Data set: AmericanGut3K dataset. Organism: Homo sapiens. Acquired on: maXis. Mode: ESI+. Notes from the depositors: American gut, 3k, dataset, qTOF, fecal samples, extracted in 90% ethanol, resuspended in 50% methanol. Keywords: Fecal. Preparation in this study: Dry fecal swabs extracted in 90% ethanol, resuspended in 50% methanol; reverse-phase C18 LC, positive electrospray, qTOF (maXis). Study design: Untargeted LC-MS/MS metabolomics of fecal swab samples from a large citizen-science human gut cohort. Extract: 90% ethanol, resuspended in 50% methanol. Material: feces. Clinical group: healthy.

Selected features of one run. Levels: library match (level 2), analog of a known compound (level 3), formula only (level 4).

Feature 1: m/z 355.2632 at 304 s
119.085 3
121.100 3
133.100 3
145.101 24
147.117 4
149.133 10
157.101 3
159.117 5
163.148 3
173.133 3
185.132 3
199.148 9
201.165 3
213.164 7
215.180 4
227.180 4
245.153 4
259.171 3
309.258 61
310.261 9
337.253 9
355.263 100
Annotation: Main product ions: 337.253 C24H33O+, 309.258 C23H33+, 213.164 C16H21+, 199.148 C15H19+, 149.133 C11H17+, 145.101 C11H13+. The ion is C24H35O2+. Class: Steroids and steroid derivatives. Possibly formed in the source.

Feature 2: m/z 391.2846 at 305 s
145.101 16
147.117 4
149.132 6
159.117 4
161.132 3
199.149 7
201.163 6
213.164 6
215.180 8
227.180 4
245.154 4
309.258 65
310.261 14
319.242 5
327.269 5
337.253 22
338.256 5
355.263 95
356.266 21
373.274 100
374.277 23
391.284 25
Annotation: Assigned ions: 373.274 C24H37O3+, 355.263 C24H35O2+. Putatively 12-Ketolithocholic acid (C24H38O4, [M+H]+): C(C)(CCC(=O)O)C1CCC2C3CCC4CC(O)CCC4(C)C3CC(=O)C12C. Belongs to Lipids and lipid-like molecules / Steroids and steroid derivatives.

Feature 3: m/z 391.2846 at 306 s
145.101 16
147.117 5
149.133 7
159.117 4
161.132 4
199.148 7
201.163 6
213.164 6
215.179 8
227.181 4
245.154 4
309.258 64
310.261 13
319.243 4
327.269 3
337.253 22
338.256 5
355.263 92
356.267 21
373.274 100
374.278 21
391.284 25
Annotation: Neutral losses: H2O (water) to 373.274, H4O2 (two waters) to 355.263. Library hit: 12-Ketolithocholic acid; C24H38O4; [M+H]+; CC(CCC(=O)O)C1CCC2C3CCC4CC(O)CCC4(C)C3CC(=O)C12C. No standard was run, so an isomer is possible. Belongs to Steroids and steroid derivatives.

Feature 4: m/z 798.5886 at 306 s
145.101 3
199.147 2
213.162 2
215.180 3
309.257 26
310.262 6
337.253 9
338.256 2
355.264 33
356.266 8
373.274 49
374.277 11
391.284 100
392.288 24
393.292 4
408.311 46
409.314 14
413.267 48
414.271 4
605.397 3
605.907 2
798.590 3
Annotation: The ion is C48H80NO8+. This ion alone may not settle the call.

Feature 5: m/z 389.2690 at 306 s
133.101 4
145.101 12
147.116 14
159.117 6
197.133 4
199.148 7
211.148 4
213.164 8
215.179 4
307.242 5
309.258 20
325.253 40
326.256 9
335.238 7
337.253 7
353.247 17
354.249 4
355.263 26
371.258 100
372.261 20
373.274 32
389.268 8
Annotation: Fragment formulas: 371.258 C24H35O3+, 353.247 C24H33O2+, 309.258 C23H33+, 213.164 C16H21+, 147.116 C11H15+, 145.101 C11H13+. The ion is C24H37O4+. Class: Steroids and steroid derivatives.
Ranked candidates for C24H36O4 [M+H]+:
  3,12-Diketocholanic acid, CC(CCC(=O)O)C1CCC2C3CCC4CC(=O)CCC4(C)C3CC(=O)C12C, p=20%
  other, p=80%

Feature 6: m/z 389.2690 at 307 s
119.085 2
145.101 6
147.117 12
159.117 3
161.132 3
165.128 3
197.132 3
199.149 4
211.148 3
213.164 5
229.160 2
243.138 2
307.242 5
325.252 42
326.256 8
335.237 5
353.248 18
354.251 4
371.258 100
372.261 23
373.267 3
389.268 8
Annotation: Fragments: 371.258 C24H35O3+, 353.248 C24H33O2+, 325.252 C23H33O+, 147.117 C11H15+. The ion is C24H37O4+. Class: Steroids and steroid derivatives.

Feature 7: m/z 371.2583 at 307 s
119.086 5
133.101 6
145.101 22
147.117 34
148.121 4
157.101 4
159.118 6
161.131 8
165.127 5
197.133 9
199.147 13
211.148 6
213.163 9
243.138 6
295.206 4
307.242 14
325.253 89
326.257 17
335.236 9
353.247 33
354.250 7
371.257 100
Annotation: Fragment formulas: 353.247 C24H33O2+, 325.253 C23H33O+, 147.117 C11H15+. The ion is C24H35O3+. Class: Steroids and steroid derivatives.

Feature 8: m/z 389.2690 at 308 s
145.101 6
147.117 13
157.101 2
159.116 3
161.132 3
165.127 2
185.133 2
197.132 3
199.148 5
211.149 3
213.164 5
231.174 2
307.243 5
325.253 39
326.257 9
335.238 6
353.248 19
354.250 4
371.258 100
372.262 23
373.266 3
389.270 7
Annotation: Fragment formulas: 371.258 C24H35O3+, 325.253 C23H33O+, 213.164 C16H21+, 199.148 C15H19+, 147.117 C11H15+, 145.101 C11H13+. The ion is C24H37O4+. Class: Steroids and steroid derivatives.

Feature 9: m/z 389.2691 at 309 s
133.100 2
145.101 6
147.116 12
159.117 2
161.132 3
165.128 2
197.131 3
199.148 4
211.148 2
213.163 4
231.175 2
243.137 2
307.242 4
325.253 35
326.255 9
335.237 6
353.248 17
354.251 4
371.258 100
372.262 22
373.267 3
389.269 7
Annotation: Main product ions: 371.258 C24H35O3+, 325.253 C23H33O+. The ion is C24H37O4+. Class: Steroids and steroid derivatives.

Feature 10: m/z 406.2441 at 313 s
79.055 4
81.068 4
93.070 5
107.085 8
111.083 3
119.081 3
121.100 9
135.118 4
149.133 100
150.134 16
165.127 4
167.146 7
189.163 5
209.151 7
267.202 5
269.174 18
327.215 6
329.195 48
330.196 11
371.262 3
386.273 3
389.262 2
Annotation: Fragments: 329.195 C17H29O6+, 269.174 C15H25O4+, 149.133 C11H17+. Likely formula C19H32O8 ([M+NH4]+, ion C19H36NO8+). Class: Carboxylic acids and derivatives.

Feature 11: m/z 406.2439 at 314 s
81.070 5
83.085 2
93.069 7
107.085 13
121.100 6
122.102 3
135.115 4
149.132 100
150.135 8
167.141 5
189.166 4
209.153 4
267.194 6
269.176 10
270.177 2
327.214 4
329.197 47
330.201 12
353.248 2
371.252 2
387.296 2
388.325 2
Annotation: Fragment formulas: 149.132 C11H17+, 107.085 C8H11+. Likely formula C19H32O8 ([M+NH4]+, ion C19H36NO8+). Class: Carboxylic acids and derivatives.

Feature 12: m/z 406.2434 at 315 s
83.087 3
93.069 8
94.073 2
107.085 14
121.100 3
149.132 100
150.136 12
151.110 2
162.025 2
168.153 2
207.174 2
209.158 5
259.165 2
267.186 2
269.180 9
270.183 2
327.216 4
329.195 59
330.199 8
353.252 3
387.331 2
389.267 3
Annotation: Peaks explained: 329.195 C17H29O6+, 149.132 C11H17+, 107.085 C8H11+. Likely formula C19H32O8 ([M+NH4]+, ion C19H36NO8+). Class: Carboxylic acids and derivatives.

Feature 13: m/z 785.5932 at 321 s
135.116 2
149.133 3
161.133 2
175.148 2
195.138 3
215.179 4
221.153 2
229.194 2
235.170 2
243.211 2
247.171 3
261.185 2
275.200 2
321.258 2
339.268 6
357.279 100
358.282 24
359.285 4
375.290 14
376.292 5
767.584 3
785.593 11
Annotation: Peaks explained: 375.290 C24H39O3+, 357.279 C24H37O2+, 339.268 C24H35O+. The ion is C48H81O8+. Class: Steroids and steroid derivatives.

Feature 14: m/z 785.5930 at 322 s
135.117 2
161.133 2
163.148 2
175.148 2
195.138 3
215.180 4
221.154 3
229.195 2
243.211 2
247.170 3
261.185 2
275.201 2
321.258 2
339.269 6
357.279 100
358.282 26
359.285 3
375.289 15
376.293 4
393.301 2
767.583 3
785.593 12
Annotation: Fragment formulas: 375.289 C24H39O3+, 357.279 C24H37O2+, 339.269 C24H35O+. The ion is C48H81O8+. Class: Steroids and steroid derivatives.

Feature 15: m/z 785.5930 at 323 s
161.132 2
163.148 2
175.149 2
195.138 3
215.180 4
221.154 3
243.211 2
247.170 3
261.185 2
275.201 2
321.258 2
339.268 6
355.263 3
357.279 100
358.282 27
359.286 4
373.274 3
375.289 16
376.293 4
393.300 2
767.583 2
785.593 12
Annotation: Fragment formulas: 375.289 C24H39O3+, 357.279 C24H37O2+. The ion is C48H81O8+. Class: Steroids and steroid derivatives.

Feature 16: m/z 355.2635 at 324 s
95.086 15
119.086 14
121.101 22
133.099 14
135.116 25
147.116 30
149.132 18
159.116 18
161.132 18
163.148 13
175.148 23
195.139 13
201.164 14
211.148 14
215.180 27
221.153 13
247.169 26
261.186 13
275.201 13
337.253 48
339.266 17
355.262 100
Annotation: Main product ions: 337.253 C24H33O+, 147.116 C11H15+. The ion is C24H35O2+. Class: Steroids and steroid derivatives. Possibly formed in the source.

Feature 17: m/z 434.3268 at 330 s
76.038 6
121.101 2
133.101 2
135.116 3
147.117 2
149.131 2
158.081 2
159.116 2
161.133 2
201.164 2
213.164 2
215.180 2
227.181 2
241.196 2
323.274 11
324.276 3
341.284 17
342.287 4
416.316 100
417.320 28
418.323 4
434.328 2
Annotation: The precursor loses H2O (water) to 416.316. [M+H]+, C26H43NO4, O=C(CCC(C)C1CCC2C3CCC4CC(O)CCC4(C)C3CCC12C)NCC(=O)O, Glycolithocholic acid [level 2] Isomers are not excluded. (Lipids and lipid-like molecules / Steroids and steroid derivatives)

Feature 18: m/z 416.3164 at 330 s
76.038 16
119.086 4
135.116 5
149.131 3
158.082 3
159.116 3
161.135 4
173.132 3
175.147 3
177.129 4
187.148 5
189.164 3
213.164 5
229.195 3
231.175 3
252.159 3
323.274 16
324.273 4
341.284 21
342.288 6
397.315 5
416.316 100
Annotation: Fragment formulas: 341.284 C24H37O+, 213.164 C16H21+, 187.148 C14H19+, 76.038 C2H6NO2+. [M+H-H2O]+ of C26H43NO4: Glycolithocholic acid, CC(CCC(=O)NCC(=O)O)C1CCC2C3CCC4CC(O)CCC4(C)C3CCC12C, or an isomer much like it. Class: Steroids and steroid derivatives.
Ranked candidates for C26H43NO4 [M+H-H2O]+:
  Glycolithocholic acid, CC(CCC(=O)NCC(=O)O)C1CCC2C3CCC4CC(O)CCC4(C)C3CCC12C, p=39%
  other, p=61%

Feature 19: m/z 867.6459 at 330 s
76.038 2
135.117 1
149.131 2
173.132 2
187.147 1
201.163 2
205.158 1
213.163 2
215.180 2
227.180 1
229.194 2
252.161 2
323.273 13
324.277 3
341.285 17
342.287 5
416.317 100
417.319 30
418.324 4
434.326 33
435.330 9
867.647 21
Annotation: Peaks explained: 434.326 C26H44NO4+, 323.273 C24H35+. The ion is C52H87N2O8+. Class: Steroids and steroid derivatives.

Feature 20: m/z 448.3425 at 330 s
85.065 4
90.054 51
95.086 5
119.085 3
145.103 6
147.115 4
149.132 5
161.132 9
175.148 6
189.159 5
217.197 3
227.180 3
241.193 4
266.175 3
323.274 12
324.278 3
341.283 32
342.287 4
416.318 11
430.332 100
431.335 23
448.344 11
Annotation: Fragments: 430.332 C27H44NO3+, 341.283 C24H37O+, 90.054 C3H8NO2+. The ion is C27H46NO4+. Class: Steroids and steroid derivatives.

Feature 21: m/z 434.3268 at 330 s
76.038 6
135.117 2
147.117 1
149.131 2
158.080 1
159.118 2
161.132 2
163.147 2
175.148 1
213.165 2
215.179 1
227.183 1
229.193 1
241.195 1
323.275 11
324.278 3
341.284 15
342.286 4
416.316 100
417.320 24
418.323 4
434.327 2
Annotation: Fragment formulas: 416.316 C26H42NO3+, 341.284 C24H37O+, 76.038 C2H6NO2+. Putatively Glycolithocholic acid (C26H43NO4, [M+H]+): C12CCC3(C)C(C(C)CCC(=O)NCC(=O)O)CCC3C1CCC1CC(O)CCC12C. Compound class: Lipids and lipid-like molecules / Steroids and steroid derivatives.

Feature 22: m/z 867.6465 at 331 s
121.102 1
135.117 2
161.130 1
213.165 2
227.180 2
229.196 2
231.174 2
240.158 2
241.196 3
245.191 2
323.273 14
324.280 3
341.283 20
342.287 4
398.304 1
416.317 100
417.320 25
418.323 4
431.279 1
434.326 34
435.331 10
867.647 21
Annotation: Main product ions: 434.326 C26H44NO4+, 341.283 C24H37O+, 323.273 C24H35+. The ion is C52H87N2O8+. Class: Steroids and steroid derivatives.

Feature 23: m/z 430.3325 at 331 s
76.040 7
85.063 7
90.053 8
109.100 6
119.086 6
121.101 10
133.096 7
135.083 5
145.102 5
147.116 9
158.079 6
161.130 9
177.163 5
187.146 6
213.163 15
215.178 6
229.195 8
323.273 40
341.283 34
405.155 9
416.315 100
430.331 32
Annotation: Fragments: 416.315 C26H42NO3+, 341.283 C24H37O+, 323.273 C24H35+. The ion is C27H44NO3+. Class: Steroids and steroid derivatives.

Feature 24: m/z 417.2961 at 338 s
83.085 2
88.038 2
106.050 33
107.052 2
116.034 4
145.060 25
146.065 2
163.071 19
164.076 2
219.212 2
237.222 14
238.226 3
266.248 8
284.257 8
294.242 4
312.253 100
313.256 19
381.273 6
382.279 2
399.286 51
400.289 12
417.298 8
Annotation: Fragments: 399.286 C21H39N2O5+, 312.253 C18H34NO3+. Likely formula C21H40N2O6 ([M+H]+, ion C21H41N2O6+). Class: Carboxylic acids and derivatives.
Ranked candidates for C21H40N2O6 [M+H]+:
  CCCCCCCCCCCCCC(O)CC(=O)NCC(=O)NC(CO)C(=O)O (in silico), p=20%
  CC(C)CCCCCCCCCCC(O)CC(=O)NCC(=O)NC(CO)C(=O)O (in silico), p=4%
  other, p=76%

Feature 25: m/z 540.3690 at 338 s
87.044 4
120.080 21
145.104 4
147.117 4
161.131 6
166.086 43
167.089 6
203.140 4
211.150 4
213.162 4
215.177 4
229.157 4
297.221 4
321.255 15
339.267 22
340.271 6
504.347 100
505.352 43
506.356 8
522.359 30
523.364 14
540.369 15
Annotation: Fragment formulas: 504.347 C33H46NO3+, 166.086 C9H12NO2+. [M+H]+ of C33H49NO5: Phe-DCA, CC(CCC(=O)NC(Cc1ccccc1)C(=O)O)C1CCC2C3CCC4CC(O)CCC4(C)C3CC(O)C12C, or an isomer much like it. Class: Steroids and steroid derivatives.
